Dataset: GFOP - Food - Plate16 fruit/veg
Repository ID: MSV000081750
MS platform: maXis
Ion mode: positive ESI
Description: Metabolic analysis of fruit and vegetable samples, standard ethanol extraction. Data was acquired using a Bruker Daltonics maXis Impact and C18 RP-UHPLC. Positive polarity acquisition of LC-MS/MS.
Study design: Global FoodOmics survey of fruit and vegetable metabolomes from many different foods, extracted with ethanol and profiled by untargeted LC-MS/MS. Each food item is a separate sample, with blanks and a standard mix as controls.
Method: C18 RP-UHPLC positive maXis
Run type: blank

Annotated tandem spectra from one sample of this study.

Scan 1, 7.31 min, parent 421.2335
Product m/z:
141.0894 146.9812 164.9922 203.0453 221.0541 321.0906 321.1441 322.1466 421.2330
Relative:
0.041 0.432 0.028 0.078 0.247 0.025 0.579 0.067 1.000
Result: C18H39NaO7P+; most likely C18H39O7P as [M+Na]+. No structure assigned. Likely class: Organic phosphoric acids and derivatives. Confidence 1.00.
Chance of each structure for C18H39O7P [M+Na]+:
- Tri(butoxyethyl)phosphate, CCCCOCCOP(=O)(OCCOCCCC)OCCOCCCC, p=0.17
- other, p=0.83
Assigned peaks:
- 141.0894 = C6H14NaO2+
- 146.9812 = C2H5NaO4P+
- 164.9922 = C2H7NaO5P+
- 203.0453 = C6H13NaO4P+
- 221.0541 = C6H15NaO5P+
- 321.1441 = C12H27NaO6P+
- 421.2330 = C18H39NaO7P+ precursor

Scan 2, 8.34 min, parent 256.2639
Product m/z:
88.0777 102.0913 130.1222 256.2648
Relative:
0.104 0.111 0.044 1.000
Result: C16H34NO+; most likely C16H33NO as [M+H]+. No structure assigned. Confidence 0.95.
Chance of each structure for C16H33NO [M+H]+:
- N-methylpentadecanamide, CCCCCCCCCCCCCCC(=O)NC, p=0.07
- Palmitamide, CCCCCCCCCCCCCCCC(N)=O, p=0.03
- other, p=0.90
Assigned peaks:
- 102.0913 = C5H12NO+
- 130.1222 = C7H16NO+
- 256.2648 = C16H34NO+ precursor

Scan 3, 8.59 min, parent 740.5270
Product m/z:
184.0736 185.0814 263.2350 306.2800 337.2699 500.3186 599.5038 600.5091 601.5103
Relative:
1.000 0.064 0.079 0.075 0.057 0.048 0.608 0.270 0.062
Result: Composition C41H75NO8P+; not identified further. Confidence 1.00.
Assigned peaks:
- 184.0736 = C5H15NO4P+
- 185.0814 = C9H13O4+
- 306.2800 = C20H36NO+
- 599.5038 = C39H67O4+

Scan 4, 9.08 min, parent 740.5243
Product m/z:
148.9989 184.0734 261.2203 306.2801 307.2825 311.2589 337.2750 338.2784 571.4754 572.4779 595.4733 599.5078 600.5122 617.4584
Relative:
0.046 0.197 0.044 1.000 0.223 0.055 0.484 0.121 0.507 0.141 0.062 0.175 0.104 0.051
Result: Composition C41H75NO8P+; not identified further. Likely class: Glycerophospholipids. Confidence 1.00.
Assigned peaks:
- 148.9989 = C4H6O4P+
- 184.0734 = C5H15NO4P+
- 261.2203 = C18H29O+
- 306.2801 = C20H36NO+
- 311.2589 = C19H35O3+
- 337.2750 = C21H37O3+
- 571.4754 = C40H61NO+•
- 595.4733 = C39H63O4+
- 600.5122 = C35H71NO4P+

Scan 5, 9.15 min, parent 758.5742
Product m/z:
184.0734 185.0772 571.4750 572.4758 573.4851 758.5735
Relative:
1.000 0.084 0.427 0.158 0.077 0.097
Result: Level 3: PC 34:2 | C42H80NO8P | [M+H]+. Sum composition; the individual chains are not resolved.
Assigned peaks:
- 184.0734 = C5H15NO4P+
- 573.4851 = C37H65O4+
- 758.5735 = C42H81NO8P+ precursor

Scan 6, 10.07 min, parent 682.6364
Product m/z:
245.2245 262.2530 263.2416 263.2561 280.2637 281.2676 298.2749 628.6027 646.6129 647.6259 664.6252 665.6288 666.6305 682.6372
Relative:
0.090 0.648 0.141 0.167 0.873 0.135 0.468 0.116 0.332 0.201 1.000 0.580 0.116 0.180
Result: C42H84NO5+; most likely C42H83NO5 as [M+H]+. No structure assigned. Likely class: Sphingolipids. Confidence 0.99.
Assigned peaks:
- 262.2530 = C18H32N+
- 280.2637 = C18H34NO+
- 298.2749 = C18H36NO2+
- 628.6027 = C42H78NO2+ loss of 3 H2O
- 646.6129 = C42H80NO3+ loss of 2 H2O
- 664.6252 = C42H82NO4+ loss of H2O
- 682.6372 = C42H84NO5+ precursor

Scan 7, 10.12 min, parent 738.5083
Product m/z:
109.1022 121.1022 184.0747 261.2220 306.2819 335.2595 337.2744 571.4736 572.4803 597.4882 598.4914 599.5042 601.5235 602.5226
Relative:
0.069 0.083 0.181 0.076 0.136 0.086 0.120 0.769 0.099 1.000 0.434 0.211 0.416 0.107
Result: Composition C41H73NO8P+; not identified further. Likely class: Glycerophospholipids. Confidence 0.99.
Assigned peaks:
- 184.0747 = C12H10NO+
- 261.2220 = C18H29O+
- 335.2595 = C21H35O3+
- 337.2744 = C21H37O3+
- 571.4736 = C37H63O4+
- 597.4882 = C39H65O4+
- 599.5042 = C39H67O4+

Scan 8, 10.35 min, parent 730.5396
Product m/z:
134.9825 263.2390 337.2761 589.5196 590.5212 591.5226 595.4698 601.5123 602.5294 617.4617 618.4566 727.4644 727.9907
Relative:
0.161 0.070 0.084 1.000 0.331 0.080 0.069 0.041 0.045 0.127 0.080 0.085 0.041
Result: Fragments are those of a phosphatidylethanolamine. Mass fits PE 35:2, C40H76NO8P, as [M+H]+.
Assigned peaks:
- 589.5196 = C38H69O4+
- 602.5294 = C35H73NO4P+

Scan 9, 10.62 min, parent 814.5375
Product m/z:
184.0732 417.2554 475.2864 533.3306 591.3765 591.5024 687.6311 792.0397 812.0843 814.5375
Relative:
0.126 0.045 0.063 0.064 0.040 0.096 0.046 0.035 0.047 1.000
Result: Formula only (level 4): ion C47H77NO8P+; adduct uncertain.
Assigned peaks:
- 184.0732 = C5H15NO4P+
- 475.2864 = C31H39O4+
- 814.5375 = C47H77NO8P+ precursor

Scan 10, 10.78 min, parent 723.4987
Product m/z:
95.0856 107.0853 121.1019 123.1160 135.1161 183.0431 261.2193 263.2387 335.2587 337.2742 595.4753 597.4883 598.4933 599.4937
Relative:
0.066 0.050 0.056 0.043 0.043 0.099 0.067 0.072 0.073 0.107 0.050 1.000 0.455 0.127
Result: C41H72O8P+; most likely C41H71O8P as [M+H]+. No structure assigned. Confidence 0.99.
Chance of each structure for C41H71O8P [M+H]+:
- CCC=CCC=CCC=CCCCCCCCC(=O)OC(COC(=O)CCCCCCCC=CCC=CCCCCC)COP(=O)(O)OCC, p=0.30
- other, p=0.70
Assigned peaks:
- 95.0856 = C7H11+
- 107.0853 = C8H11+
- 121.1019 = C9H13+
- 123.1160 = C9H15+
- 135.1161 = C10H15+
- 183.0431 = C12H7O2+
- 335.2587 = C21H35O3+
- 337.2742 = C21H37O3+

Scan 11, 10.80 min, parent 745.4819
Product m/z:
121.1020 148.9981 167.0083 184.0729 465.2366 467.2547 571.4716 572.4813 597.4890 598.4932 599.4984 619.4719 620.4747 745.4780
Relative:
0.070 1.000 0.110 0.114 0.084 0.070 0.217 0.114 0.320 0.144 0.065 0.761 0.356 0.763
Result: C41H71NaO8P+; most likely C41H71O8P as [M+Na]+. No structure assigned. Likely class: Glycerophospholipids. Confidence 0.93.
Chance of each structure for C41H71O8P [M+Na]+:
- CCC=CCC=CCC=CCCCCCCCC(=O)OC(COC(=O)CCCCCCCC=CCC=CCCCCC)COP(=O)(O)OCC, p=0.30
- other, p=0.70
Assigned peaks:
- 121.1020 = C9H13+
- 148.9981 = C2H7NaO4P+
- 167.0083 = C2H9NaO5P+
- 184.0729 = C9H12O4+•
- 465.2366 = C23H39NaO6P+
- 572.4813 = C37H64O4+•
- 597.4890 = C39H65O4+
- 745.4780 = C41H71NaO8P+ precursor

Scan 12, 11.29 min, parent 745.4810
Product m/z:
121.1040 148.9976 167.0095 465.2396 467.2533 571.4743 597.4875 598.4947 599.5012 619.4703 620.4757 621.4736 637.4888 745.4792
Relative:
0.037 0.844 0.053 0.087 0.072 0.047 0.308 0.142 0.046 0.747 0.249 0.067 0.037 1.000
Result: C41H71NaO8P+; most likely C41H71O8P as [M+Na]+. No structure assigned. Likely class: Glycerophospholipids. Confidence 0.95.
Chance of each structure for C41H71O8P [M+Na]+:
- CCC=CCC=CCC=CCCCCCCCC(=O)OC(COC(=O)CCCCCCCC=CCC=CCCCCC)COP(=O)(O)OCC, p=0.30
- other, p=0.70
Assigned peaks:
- 148.9976 = C2H7NaO4P+
- 571.4743 = C37H63O4+
- 745.4792 = C41H71NaO8P+ precursor

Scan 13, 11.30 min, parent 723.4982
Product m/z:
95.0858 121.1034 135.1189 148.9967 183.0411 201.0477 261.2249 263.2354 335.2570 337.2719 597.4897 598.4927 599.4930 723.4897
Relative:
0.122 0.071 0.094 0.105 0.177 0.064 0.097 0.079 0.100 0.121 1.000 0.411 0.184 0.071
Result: C41H72O8P+; most likely C41H71O8P as [M+H]+. No structure assigned. Confidence 0.96.
Chance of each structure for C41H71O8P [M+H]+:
- CCC=CCC=CCC=CCCCCCCCC(=O)OC(COC(=O)CCCCCCCC=CCC=CCCCCC)COP(=O)(O)OCC, p=0.30
- other, p=0.70
Assigned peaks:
- 95.0858 = C7H11+
- 183.0411 = C5H12O5P+
- 263.2354 = C18H31O+
- 335.2570 = C21H35O3+
- 337.2719 = C21H37O3+
- 597.4897 = C39H65O4+
- 723.4897 = C41H72O8P+ precursor

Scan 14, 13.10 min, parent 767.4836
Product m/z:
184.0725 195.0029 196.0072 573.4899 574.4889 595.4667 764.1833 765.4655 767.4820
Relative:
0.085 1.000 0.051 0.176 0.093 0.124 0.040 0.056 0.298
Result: C40H73NaO10P+; most likely C40H73O10P as [M+Na]+. No structure assigned. Likely class: Glycerophospholipids. Confidence 0.95.
Assigned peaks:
- 195.0029 = C3H9NaO6P+
- 573.4899 = C37H65O4+
- 767.4820 = C40H73NaO10P+ precursor
